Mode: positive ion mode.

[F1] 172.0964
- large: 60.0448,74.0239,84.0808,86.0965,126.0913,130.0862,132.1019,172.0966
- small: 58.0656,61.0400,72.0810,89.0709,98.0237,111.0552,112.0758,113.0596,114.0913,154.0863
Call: Ion formula C8H14NO3+; adduct and structure open. Class: Carboxylic acids and derivatives. Confidence 0.99. Observed at 0.4 min.
Peak formulas, by exact mass: 172.0966 C8H14NO3+ (precursor) | 154.0863 C8H12NO2+ (H2O lost) | 130.0862 C6H12NO2+ (C2H2O lost) | 126.0913 C7H12NO+ (CH2O2 lost) | 114.0913 C6H12NO+ (C2H2O2 lost) | 113.0596 C6H9O2+ (C2H5NO lost) | 112.0758 C6H10NO+ (C2H4O2 lost) | 98.0237 C4H4NO2+ (C4H10O lost) | 86.0965 C5H12N+ (C3H2O3 lost) | 84.0808 C5H10N+ (C3H4O3 lost) | 74.0239 C2H4NO2+ (C6H10O lost) | 72.0810 C4H10N+ | 60.0448 C2H6NO+ | 58.0656 C3H8N+

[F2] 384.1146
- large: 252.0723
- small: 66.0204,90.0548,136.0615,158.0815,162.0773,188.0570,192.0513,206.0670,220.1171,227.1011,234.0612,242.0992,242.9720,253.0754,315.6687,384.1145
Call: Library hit: S-N6-succinyladenosine; C14H17N5O8; [M+H]+; O=C(O)CC(Nc1ncnc2c1ncn2C1OC(CO)C(O)C1O)C(=O)O. Stereochemistry is not determined. (Nucleosides, nucleotides, and analogues > Purine nucleosides). Observed at 0.6 min.
Peak formulas, by exact mass: 384.1145 C14H18N5O8+ (precursor) | 252.0723 C9H10N5O4+ from *n1cnc2c(NC(CC(=O)O)C(=O)O)ncnc21 | 206.0670 C8H8N5O2+ | 192.0513 C7H6N5O2+ | 188.0570 C8H6N5O+ | 162.0773 C7H8N5+ | 136.0615 C5H6N5+ protonated adenine

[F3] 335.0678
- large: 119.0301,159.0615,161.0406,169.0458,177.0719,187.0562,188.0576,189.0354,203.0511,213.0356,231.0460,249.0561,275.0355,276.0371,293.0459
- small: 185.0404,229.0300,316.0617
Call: Not annotated. Observed at 0.3 min.

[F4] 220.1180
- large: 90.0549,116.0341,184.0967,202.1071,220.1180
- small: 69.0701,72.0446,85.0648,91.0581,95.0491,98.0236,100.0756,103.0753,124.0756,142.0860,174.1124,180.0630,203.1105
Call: Level 2: pantothenic acid | C9H17NO5 | [M+H]+ | CC(C)(CO)C(O)C(=O)NCCC(=O)O. Compound class: Organic oxygen compounds > Organooxygen compounds. Observed at 0.5 min.
Peak formulas, by exact mass: 220.1180 C9H18NO5+ (precursor) | 202.1071 C9H16NO4+ (H2O lost) | 184.0967 C9H14NO3+ (2 H2O lost) | 174.1124 C8H16NO3+ (CH2O2 lost) | 142.0860 C7H12NO2+ (C2H6O3 lost) | 124.0756 C7H10NO+ (C2H8O4 lost) | 116.0341 C4H6NO3+ from *C(=O)NCCC(=O)O | 103.0753 C5H11O2+ from *C(O)C(C)(C)CO | 98.0236 C4H4NO2+ | 95.0491 C6H7O+ | 90.0549 C3H8NO2+ | 85.0648 C5H9O+ | 72.0446 C3H6NO+ | 69.0701 C5H9+

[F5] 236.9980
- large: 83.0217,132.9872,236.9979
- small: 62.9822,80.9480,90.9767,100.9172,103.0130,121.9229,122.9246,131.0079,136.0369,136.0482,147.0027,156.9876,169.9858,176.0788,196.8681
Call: No confident match or formula. Observed at 0.3 min.

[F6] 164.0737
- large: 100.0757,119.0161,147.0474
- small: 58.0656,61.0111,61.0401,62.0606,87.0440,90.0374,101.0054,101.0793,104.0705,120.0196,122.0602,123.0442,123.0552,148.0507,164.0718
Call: Ion formula C6H14NO2S+; adduct and structure open. Class: Carboxylic acids and derivatives. Confidence 1.00. Observed at 0.4 min.
Peak formulas, by exact mass: 147.0474 C6H11O2S+ (NH3 lost) | 119.0161 C4H7O2S+ (C2H7N lost) | 104.0705 C4H10NO2+ (C2H4S lost) | 100.0757 C5H10NO+ (CH4OS lost) | 87.0440 C4H7O2+ (C2H7NS lost) | 61.0111 C2H5S+

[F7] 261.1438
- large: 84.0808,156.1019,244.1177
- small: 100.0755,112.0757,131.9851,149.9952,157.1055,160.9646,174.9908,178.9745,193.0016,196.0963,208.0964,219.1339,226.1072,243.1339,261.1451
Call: Ion formula C11H21N2O5+; adduct and structure open. Class: Carboxylic acids and derivatives. Confidence 0.99. Observed at 0.5 min.
Peak formulas, by exact mass: 261.1451 C11H21N2O5+ (precursor) | 244.1177 C11H18NO5+ (NH3 lost) | 243.1339 C11H19N2O4+ (H2O lost) | 226.1072 C11H16NO4+ (H2O + NH3 lost) | 219.1339 C9H19N2O4+ (C2H2O lost) | 208.0964 C11H14NO3+ (2 H2O + NH3 lost) | 196.0963 C10H14NO3+ (CH7NO2 lost) | 156.1019 C8H14NO2+ | 112.0757 C6H10NO+ | 100.0755 C5H10NO+ | 84.0808 C5H10N+

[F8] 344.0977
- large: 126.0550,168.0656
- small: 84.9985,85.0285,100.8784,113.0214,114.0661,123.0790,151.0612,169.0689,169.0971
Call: C14H18NO9+; most likely C14H17NO9 as [M+H]+. No structure assigned. Class: Organooxygen compounds. Confidence 0.98. Observed at 0.5 min.
Peak formulas, by exact mass: 168.0656 C8H10NO3+ | 126.0550 C6H8NO2+

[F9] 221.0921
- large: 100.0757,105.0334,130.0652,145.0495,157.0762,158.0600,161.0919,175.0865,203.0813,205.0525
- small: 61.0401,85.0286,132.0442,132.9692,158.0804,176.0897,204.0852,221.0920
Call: C11H13N2O3+; most likely C11H12N2O3 as [M+H]+. No structure assigned. Confidence 0.97. Observed at 0.4 min.
Structure candidates for C11H12N2O3 [M+H]+, most likely first: Oxindolylalanine, NC(CC1C(=O)Nc2ccccc21)C(=O)O: 22% | O=CC1CC2(O)c3ccccc3NC2(O)N1: 5% | other: 73%
Peak formulas, by exact mass: 221.0920 C11H13N2O3+ (precursor) | 203.0813 C11H11N2O2+ (H2O lost) | 175.0865 C10H11N2O+ (CH2O2 lost) | 158.0600 C10H8NO+ (CH5NO2 lost) | 157.0762 C10H9N2+ (CH2O2 + H2O lost) | 132.0442 C8H6NO+ (C3H7NO2 lost) | 130.0652 C9H8N+ (C2H5NO3 lost) | 105.0334 C7H5O+ | 100.0757 C5H10NO+ | 85.0286 C4H5O2+

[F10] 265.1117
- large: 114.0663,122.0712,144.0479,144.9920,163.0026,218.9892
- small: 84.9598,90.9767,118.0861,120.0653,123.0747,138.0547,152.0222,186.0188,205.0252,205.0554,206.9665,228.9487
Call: Ion formula C12H17N4OS+; adduct and structure open. Class: Diazines. Confidence 0.98. Observed at 0.3 min.
Peak formulas, by exact mass: 144.0479 C6H10NOS+ | 122.0712 C6H8N3+ | 114.0663 C4H8N3O+

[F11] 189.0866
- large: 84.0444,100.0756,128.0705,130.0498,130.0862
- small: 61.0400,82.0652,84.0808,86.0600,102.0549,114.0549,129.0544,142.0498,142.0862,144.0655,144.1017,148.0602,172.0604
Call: C7H13N2O4+; most likely C7H12N2O4 as [M+H]+. No structure assigned. Confidence 0.96. Observed at 0.4 min.
Peak formulas, by exact mass: 172.0604 C7H10NO4+ (NH3 lost) | 148.0602 C5H10NO4+ (C2H3N lost) | 144.0655 C6H10NO3+ (CH3NO lost) | 142.0498 C6H8NO3+ (CH5NO lost) | 130.0862 C6H12NO2+ (CHNO2 lost) | 130.0498 C5H8NO3+ (C2H5NO lost) | 128.0705 C6H10NO2+ (CH3NO2 lost) | 114.0549 C5H8NO2+ (C2H5NO2 lost) | 102.0549 C4H8NO2+ (C3H5NO2 lost) | 100.0756 C5H10NO+ (C2H3NO3 lost) | 86.0600 C4H8NO+ | 84.0808 C5H10N+ | 84.0444 C4H6NO+ | 82.0652 C5H8N+

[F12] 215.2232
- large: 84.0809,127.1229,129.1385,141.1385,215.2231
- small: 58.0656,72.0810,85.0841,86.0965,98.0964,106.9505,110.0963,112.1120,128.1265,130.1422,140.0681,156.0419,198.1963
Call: C11H27N4+; most likely C11H26N4 as [M+H]+. No structure assigned. Class: Organonitrogen compounds. Confidence 0.97. Observed at 0.3 min.
Structure candidates for C11H26N4 [M+H]+, most likely first: C=NCCCNCCCCNCCCN: 23% | 1,4,8,12-tetrazacyclopentadecane, C1CNCCCNCCNCCCNC1: 6% | 1,4,7,11-tetrazacyclopentadecane, C1CCNCCNCCNCCCNC1: 4% | other: 67%
Peak formulas, by exact mass: 215.2231 C11H27N4+ (precursor) | 198.1963 C11H24N3+ (NH3 lost) | 141.1385 C8H17N2+ (C3H10N2 lost) | 129.1385 C7H17N2+ (C4H10N2 lost) | 127.1229 C7H15N2+ (C4H12N2 lost) | 112.1120 C7H14N+ | 84.0809 C5H10N+

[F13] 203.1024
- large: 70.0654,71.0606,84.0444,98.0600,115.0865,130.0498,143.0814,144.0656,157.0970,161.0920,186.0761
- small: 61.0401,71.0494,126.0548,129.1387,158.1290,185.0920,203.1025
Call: C8H15N2O4+; most likely C8H14N2O4 as [M+H]+. No structure assigned. Class: Carboxylic acids and derivatives. Confidence 0.96. Observed at 0.4 min.
Peak formulas, by exact mass: 203.1025 C8H15N2O4+ (precursor) | 186.0761 C8H12NO4+ (NH3 lost) | 185.0920 C8H13N2O3+ (H2O lost) | 161.0920 C6H13N2O3+ (C2H2O lost) | 157.0970 C7H13N2O2+ (CH2O2 lost) | 144.0656 C6H10NO3+ (C2H5NO lost) | 143.0814 C6H11N2O2+ (C2H4O2 lost) | 130.0498 C5H8NO3+ (C3H7NO lost) | 126.0548 C6H8NO2+ (C2H7NO2 lost) | 115.0865 C5H11N2O+ (C3H4O3 lost) | 98.0600 C5H8NO+ | 84.0444 C4H6NO+ | 71.0606 C3H7N2+ | 71.0494 C4H7O+ | 70.0654 C4H8N+

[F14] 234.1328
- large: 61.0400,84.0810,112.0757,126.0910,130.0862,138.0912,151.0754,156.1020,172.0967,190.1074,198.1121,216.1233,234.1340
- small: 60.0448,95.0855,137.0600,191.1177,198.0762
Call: C10H20NO5+; most likely C10H19NO5 as [M+H]+. No structure assigned. Confidence 0.84. Observed at 0.5 min.
Peak formulas, by exact mass: 234.1340 C10H20NO5+ (precursor) | 216.1233 C10H18NO4+ (H2O lost) | 198.1121 C10H16NO3+ (2 H2O lost) | 190.1074 C8H16NO4+ (C2H4O lost) | 172.0967 C8H14NO3+ (C2H6O2 lost) | 156.1020 C8H14NO2+ (C2H6O3 lost) | 151.0754 C9H11O2+ (CH9NO3 lost) | 138.0912 C8H12NO+ (C2H8O4 lost) | 137.0600 C8H9O2+ (C2H11NO3 lost) | 130.0862 C6H12NO2+ | 126.0910 C7H12NO+ | 112.0757 C6H10NO+ | 95.0855 C7H11+ | 84.0810 C5H10N+ | 60.0448 C2H6NO+

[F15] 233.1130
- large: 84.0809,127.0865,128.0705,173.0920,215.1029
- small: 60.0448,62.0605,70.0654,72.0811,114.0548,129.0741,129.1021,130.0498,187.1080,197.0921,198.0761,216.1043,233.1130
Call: C9H17N2O5+; most likely C9H16N2O5 as [M+H]+. No structure assigned. Class: Carboxylic acids and derivatives. Confidence 0.99. Observed at 0.4 min.
Structure candidates for C9H16N2O5 [M+H]+, most likely first: 2-acetamido-5-(2-hydroxyethylamino)-5-oxopentanoic acid, CC(=O)NC(CCC(=O)NCCO)C(=O)O (in silico): 19% | other: 81%
Peak formulas, by exact mass: 233.1130 C9H17N2O5+ (precursor) | 215.1029 C9H15N2O4+ (H2O lost) | 198.0761 C9H12NO4+ (H2O + NH3 lost) | 197.0921 C9H13N2O3+ (2 H2O lost) | 187.1080 C8H15N2O3+ (CH2O2 lost) | 173.0920 C7H13N2O3+ (C2H4O2 lost) | 130.0498 C5H8NO3+ | 129.1021 C6H13N2O+ | 128.0705 C6H10NO2+ | 127.0865 C6H11N2O+ | 114.0548 C5H8NO2+ | 84.0809 C5H10N+ | 72.0811 C4H10N+ | 70.0654 C4H8N+ | 62.0605 C2H8NO+ | 60.0448 C2H6NO+

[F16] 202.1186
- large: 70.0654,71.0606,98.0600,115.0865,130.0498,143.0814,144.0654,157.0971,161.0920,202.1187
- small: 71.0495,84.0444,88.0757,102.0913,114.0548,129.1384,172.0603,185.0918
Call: Ion formula C8H16N3O3+; adduct and structure open. Confidence 1.00. Observed at 0.4 min.
Peak formulas, by exact mass: 202.1187 C8H16N3O3+ (precursor) | 185.0918 C8H13N2O3+ (NH3 lost) | 161.0920 C6H13N2O3+ (C2H3N lost) | 157.0971 C7H13N2O2+ (CH3NO lost) | 144.0654 C6H10NO3+ (C2H6N2 lost) | 143.0814 C6H11N2O2+ (C2H5NO lost) | 130.0498 C5H8NO3+ (C3H8N2 lost) | 115.0865 C5H11N2O+ (C3H5NO2 lost) | 114.0548 C5H8NO2+ (C3H8N2O lost) | 102.0913 C5H12NO+ | 98.0600 C5H8NO+ | 88.0757 C4H10NO+ | 84.0444 C4H6NO+ | 71.0606 C3H7N2+ | 71.0495 C4H7O+ | 70.0654 C4H8N+

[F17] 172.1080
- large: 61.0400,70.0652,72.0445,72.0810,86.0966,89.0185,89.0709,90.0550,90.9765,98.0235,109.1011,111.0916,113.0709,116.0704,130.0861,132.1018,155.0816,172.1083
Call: C7H14N3O2+; most likely C7H13N3O2 as [M+H]+. No structure assigned. Confidence 0.79. Observed at 0.1 min.
Peak formulas, by exact mass: 172.1083 C7H14N3O2+ (precursor) | 155.0816 C7H11N2O2+ (NH3 lost) | 132.1018 C6H14NO2+ (CN2 lost) | 130.0861 C6H12NO2+ (CH2N2 lost) | 116.0704 C5H10NO2+ (C2H4N2 lost) | 113.0709 C5H9N2O+ (C2H5NO lost) | 111.0916 C6H11N2+ (CH3NO2 lost) | 98.0235 C4H4NO2+ (C3H10N2 lost) | 90.0550 C3H8NO2+ (C4H6N2 lost) | 89.0709 C3H9N2O+ (C4H5NO lost) | 86.0966 C5H12N+ (C2H2N2O2 lost) | 72.0810 C4H10N+ | 72.0445 C3H6NO+ | 70.0652 C4H8N+

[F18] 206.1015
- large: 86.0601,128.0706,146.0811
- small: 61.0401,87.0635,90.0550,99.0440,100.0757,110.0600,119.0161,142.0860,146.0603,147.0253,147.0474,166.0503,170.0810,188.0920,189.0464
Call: C8H16NO5+; most likely C8H15NO5 as [M+H]+. No structure assigned. Confidence 0.75. Observed at 0.4 min.
Peak formulas, by exact mass: 188.0920 C8H14NO4+ (H2O lost) | 170.0810 C8H12NO3+ (2 H2O lost) | 146.0811 C6H12NO3+ (C2H4O2 lost) | 142.0860 C7H12NO2+ (CH2O2 + H2O lost) | 128.0706 C6H10NO2+ (C2H6O3 lost) | 110.0600 C6H8NO+ (C2H8O4 lost) | 100.0757 C5H10NO+ | 90.0550 C3H8NO2+ | 86.0601 C4H8NO+

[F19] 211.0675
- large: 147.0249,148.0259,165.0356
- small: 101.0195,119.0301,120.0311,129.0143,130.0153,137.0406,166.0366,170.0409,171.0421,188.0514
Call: Unassigned. Observed at 0.2 min.

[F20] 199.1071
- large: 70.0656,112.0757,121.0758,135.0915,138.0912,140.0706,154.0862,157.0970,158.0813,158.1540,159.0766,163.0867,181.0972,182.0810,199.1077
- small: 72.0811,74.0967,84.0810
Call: Ion formula C9H15N2O3+; adduct and structure open. Confidence 0.99. Observed at 0.5 min.
Peak formulas, by exact mass: 199.1077 C9H15N2O3+ (precursor) | 182.0810 C9H12NO3+ (NH3 lost) | 181.0972 C9H13N2O2+ (H2O lost) | 163.0867 C9H11N2O+ (2 H2O lost) | 159.0766 C6H11N2O3+ (C3H4 lost) | 158.0813 C7H12NO3+ (C2H3N lost) | 157.0970 C7H13N2O2+ (C2H2O lost) | 154.0862 C8H12NO2+ (CH3NO lost) | 140.0706 C7H10NO2+ (C2H5NO lost) | 138.0912 C8H12NO+ (CH3NO2 lost) | 135.0915 C8H11N2+ (CH2O2 + H2O lost) | 121.0758 C7H9N2+ (C2H6O3 lost) | 112.0757 C6H10NO+ (C3H5NO2 lost) | 84.0810 C5H10N+ | 74.0967 C4H12N+ | 72.0811 C4H10N+ | 70.0656 C4H8N+

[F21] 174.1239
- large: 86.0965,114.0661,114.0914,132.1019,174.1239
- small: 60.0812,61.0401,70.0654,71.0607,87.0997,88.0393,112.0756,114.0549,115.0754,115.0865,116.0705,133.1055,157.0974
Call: C7H16N3O2+; most likely C7H15N3O2 as [M+H]+. No structure assigned. Class: Carboxylic acids and derivatives. Confidence 0.91. Observed at 0.4 min.
Structure candidates for C7H15N3O2 [M+H]+, most likely first: N-amidino-leucine, CC(C)CC(NC(=N)N)C(=O)O: 15% | N-amidino-isoleucine, CCC(C)C(NC(=N)N)C(=O)O: 6% | CN=C(NC)NCCCC(=O)O (in silico): 5% | CC(C)C(C(=O)O)N(C)C(=N)N (in silico): 4% | other: 70%
Peak formulas, by exact mass: 174.1239 C7H16N3O2+ (precursor) | 132.1019 C6H14NO2+ (CH2N2 lost) | 114.0914 C6H12NO+ (CH4N2O lost) | 114.0661 C4H8N3O+ (C3H8O lost) | 114.0549 C5H8NO2+ (C2H8N2 lost) | 112.0756 C6H10NO+ (CH6N2O lost) | 86.0965 C5H12N+ (C2H4N2O2 lost) | 70.0654 C4H8N+ | 60.0812 C3H10N+

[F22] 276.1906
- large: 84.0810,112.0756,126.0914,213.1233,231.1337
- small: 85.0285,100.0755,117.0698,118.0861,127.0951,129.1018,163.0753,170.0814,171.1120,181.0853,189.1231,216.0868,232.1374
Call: Ion formula C12H26N3O4+; adduct and structure open. Class: Carboxylic acids and derivatives. Confidence 1.00. Observed at 0.5 min.
Peak formulas, by exact mass: 231.1337 C10H19N2O4+ (C2H7N lost) | 213.1233 C10H17N2O3+ (C2H9NO lost) | 189.1231 C8H17N2O3+ (C4H9NO lost) | 129.1018 C6H13N2O+ | 126.0914 C7H12NO+ | 112.0756 C6H10NO+ | 100.0755 C5H10NO+ | 85.0285 C4H5O2+ | 84.0810 C5H10N+

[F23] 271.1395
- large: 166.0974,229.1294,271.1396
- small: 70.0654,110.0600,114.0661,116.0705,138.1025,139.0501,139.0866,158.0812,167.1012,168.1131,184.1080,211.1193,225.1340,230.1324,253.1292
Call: C11H19N4O4+; most likely C11H18N4O4 as [M+H]+. No structure assigned. Class: Carboxylic acids and derivatives. Confidence 0.97. Observed at 0.4 min.
Structure candidates for C11H18N4O4 [M+H]+, most likely first: CC(=O)NC(CCCN=C1NC(=O)C(C)N1)C(=O)O (in silico): 17% | other: 83%
Peak formulas, by exact mass: 271.1396 C11H19N4O4+ (precursor) | 253.1292 C11H17N4O3+ (H2O lost) | 229.1294 C9H17N4O3+ (C2H2O lost) | 225.1340 C10H17N4O2+ (CH2O2 lost) | 211.1193 C9H15N4O2+ (C2H4O2 lost) | 184.1080 C8H14N3O2+ (C3H5NO2 lost) | 168.1131 C8H14N3O+ | 166.0974 C8H12N3O+ | 158.0812 C7H12NO3+ | 139.0866 C7H11N2O+ | 139.0501 C6H7N2O2+ | 138.1025 C7H12N3+ | 116.0705 C5H10NO2+ | 114.0661 C4H8N3O+ | 110.0600 C6H8NO+ | 70.0654 C4H8N+

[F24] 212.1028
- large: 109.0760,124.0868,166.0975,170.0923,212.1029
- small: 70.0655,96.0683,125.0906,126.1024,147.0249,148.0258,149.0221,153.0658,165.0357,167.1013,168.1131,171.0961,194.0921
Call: C9H13N3O3, [M+H]+: N-Acetyl-3-methylhistidine or an isomer (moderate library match). CC(=O)NC(Cc1cncn1C)C(=O)O. (Carboxylic acids and derivatives). Observed at 0.3 min.
Peak formulas, by exact mass: 212.1029 C9H14N3O3+ (precursor) | 194.0921 C9H12N3O2+ (H2O lost) | 170.0923 C7H12N3O2+ (C2H2O lost) | 168.1131 C8H14N3O+ (CO2 lost) | 166.0975 C8H12N3O+ (CH2O2 lost) | 153.0658 C7H9N2O2+ (C2H5NO lost) | 126.1024 C6H12N3+ (C3H2O3 lost) | 124.0868 C6H10N3+ (C3H4O3 lost) | 109.0760 C6H9N2+

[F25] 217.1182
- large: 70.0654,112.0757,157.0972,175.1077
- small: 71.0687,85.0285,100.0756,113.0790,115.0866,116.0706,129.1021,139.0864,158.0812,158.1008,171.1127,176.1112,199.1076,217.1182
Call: 2,5-Bis(acetylamino)pentanoic acid, C9H16N2O4, [M+H]+, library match (level 2). SMILES CC(=O)NCCCC(NC(C)=O)C(=O)O. Class: Carboxylic acids and derivatives. Observed at 0.4 min.
Peak formulas, by exact mass: 217.1182 C9H17N2O4+ (precursor) | 199.1076 C9H15N2O3+ (H2O lost) | 175.1077 C7H15N2O3+ (C2H2O lost) | 171.1127 C8H15N2O2+ (CH2O2 lost) | 158.0812 C7H12NO3+ (C2H5NO lost) | 157.0972 C7H13N2O2+ (C2H4O2 lost) | 139.0864 C7H11N2O+ (C2H6O3 lost) | 129.1021 C6H13N2O+ (C3H4O3 lost) | 116.0706 C5H10NO2+ | 115.0866 C5H11N2O+ | 112.0757 C6H10NO+ | 85.0285 C4H5O2+ | 70.0654 C4H8N+

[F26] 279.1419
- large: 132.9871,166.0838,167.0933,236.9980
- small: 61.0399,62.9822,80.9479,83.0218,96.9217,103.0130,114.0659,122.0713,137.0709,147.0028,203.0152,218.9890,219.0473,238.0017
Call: No confident match or formula. Observed at 0.3 min.

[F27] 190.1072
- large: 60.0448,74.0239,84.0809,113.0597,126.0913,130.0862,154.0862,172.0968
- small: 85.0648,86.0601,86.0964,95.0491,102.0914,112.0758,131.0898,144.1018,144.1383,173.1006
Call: Ion formula C8H16NO4+; adduct and structure open. Class: Carboxylic acids and derivatives. Confidence 1.00. Observed at 0.4 min.
Peak formulas, by exact mass: 172.0968 C8H14NO3+ (H2O lost) | 154.0862 C8H12NO2+ (2 H2O lost) | 144.1018 C7H14NO2+ (CH2O2 lost) | 130.0862 C6H12NO2+ (C2H4O2 lost) | 126.0913 C7H12NO+ (CH2O2 + H2O lost) | 113.0597 C6H9O2+ (C2H7NO2 lost) | 112.0758 C6H10NO+ (C2H6O3 lost) | 102.0914 C5H12NO+ (C3H4O3 lost) | 95.0491 C6H7O+ (C2H9NO3 lost) | 86.0964 C5H12N+ | 86.0601 C4H8NO+ | 85.0648 C5H9O+ | 84.0809 C5H10N+ | 74.0239 C2H4NO2+ | 60.0448 C2H6NO+

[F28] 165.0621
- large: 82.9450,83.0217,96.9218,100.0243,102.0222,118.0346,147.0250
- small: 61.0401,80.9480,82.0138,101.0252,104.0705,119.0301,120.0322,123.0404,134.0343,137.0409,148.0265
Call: Unknown. Observed at 0.2 min.

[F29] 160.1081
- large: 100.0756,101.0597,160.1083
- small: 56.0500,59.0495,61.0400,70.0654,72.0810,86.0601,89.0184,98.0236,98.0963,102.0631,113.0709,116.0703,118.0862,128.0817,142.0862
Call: C6H14N3O2+; most likely C6H13N3O2 as [M+H]+. No structure assigned. Confidence 0.95. Observed at 0.4 min.
Structure candidates for C6H13N3O2 [M+H]+, most likely first: delta-guanidinovaleric acid, N=C(N)NCCCCC(=O)O: 50% | other: 50%
Peak formulas, by exact mass: 160.1083 C6H14N3O2+ (precursor) | 118.0862 C5H12NO2+ (CH2N2 lost) | 101.0597 C5H9O2+ (CH5N3 lost) | 100.0756 C5H10NO+ (CH4N2O lost) | 59.0495 C3H7O+

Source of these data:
Organism or sample type: Rattus norvegicus
Mass spectrometer: Q Exactive
Preparation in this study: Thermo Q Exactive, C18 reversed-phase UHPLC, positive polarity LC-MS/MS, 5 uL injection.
Material: urine
Method: C18 RP-UHPLC, Q Exactive, positive mode
MassIVE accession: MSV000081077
